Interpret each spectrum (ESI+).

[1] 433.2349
(55.0552 97) C4H7+,
(57.0343 128) C3H5O+,
(67.0550 608) C5H7+,
(79.0550 538) C6H7+,
(81.0705 569) C6H9+,
(83.0862 107) C6H11+,
(91.0548 237) C7H7+,
(93.0705 530) C7H9+,
(95.0861 449) C7H11+,
(98.9846 999) H4O4P+,
(105.0702 200) C8H9+,
(107.0857 298) C8H11+,
(109.1015 197) C8H13+,
(119.0856 101) C9H11+,
(121.1013 197) C9H13+,
(131.0854 172) C10H11+,
(133.1010 134) C10H13+,
(135.1170 197) C10H15+,
(145.1010 203) C11H13+,
(149.1329 142) C11H17+,
(155.0103 137) C3H8O5P+,
(159.1168 96) C12H15+,
(163.1483 100) C12H19+,
(173.0209 97) C3H10O6P+,
(173.1319 140) C13H17+,
(243.2117 276) C18H27+,
(261.2213 599) C18H29O+,
(335.2581 720) C21H35O3+ (loss of H3PO4)
What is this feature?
Ion C21H38O7P+, likely [M+H]+ of C21H37O7P; structure open. Class: Glycerophospholipids. Estimated probability 0.92. Collision energy 27.5.

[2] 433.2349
(55.0549 176) C4H7+,
(67.0550 506) C5H7+,
(69.0706 142) C5H9+,
(79.0549 390) C6H7+,
(81.0705 788) C6H9+,
(91.0546 227) C7H7+,
(93.0704 426) C7H9+,
(95.0860 545) C7H11+,
(98.9845 999) H4O4P+,
(105.0702 231) C8H9+,
(107.0856 302) C8H11+,
(109.1015 307) C8H13+,
(119.0856 186) C9H11+,
(121.1008 262) C9H13+,
(123.1168 142) C9H15+,
(131.0854 172) C10H11+,
(133.1013 106) C10H13+,
(135.1166 166) C10H15+,
(145.1012 155) C11H13+,
(149.1323 147) C11H17+,
(155.0106 150) C3H8O5P+,
(163.1483 140) C12H19+,
(173.0212 180) C3H10O6P+,
(187.1475 97) C14H19+,
(243.2102 177) C18H27+,
(261.2217 583) C18H29O+,
(317.2454 95),
(335.2583 653) C21H35O3+ (loss of H3PO4)
Best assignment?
Ion C21H38O7P+, likely [M+H]+ of C21H37O7P; structure open. Class: Glycerophospholipids. Estimated probability 0.92. Collision energy 27.5.

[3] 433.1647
(70.0348 26),
(135.0445 35) C8H7O2+,
(183.0441 19) C12H7O2+,
(198.0679 32),
(237.0552 18) C15H9O3+,
(238.0628 46) C15H10O3+•,
(303.1009 18) C20H15O3+,
(320.1052 18),
(332.1050 18),
(345.1126 35) C22H17O4+ (loss of C4H8O2),
(346.1188 25),
(349.1069 57) C21H17O5+ (loss of C5H8O),
(357.1122 31) C23H17O4+ (loss of C3H8O2),
(359.0918 99) C22H15O5+ (loss of C4H10O),
(360.0977 29),
(363.1226 246) C22H19O5+ (loss of C4H6O),
(373.1061 48) C23H17O5+ (loss of C3H8O),
(375.1230 439) C23H19O5+ (loss of C3H6O),
(376.1287 29),
(391.1171 198) C23H19O6+ (loss of C3H6),
(392.1251 230) C23H20O6+•,
(393.1293 20),
(399.1239 19) C25H19O5+ (loss of CH6O),
(415.1529 28) C26H23O5+ (loss of H2O),
(433.1651 999) C26H25O6+ precursor
Annotation?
Tentative composition C26H25O6+. Estimated probability 0.83. Collision energy 27.5.

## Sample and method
Study organism: Indigofera bungeana
MS platform: Q Exactive
Study: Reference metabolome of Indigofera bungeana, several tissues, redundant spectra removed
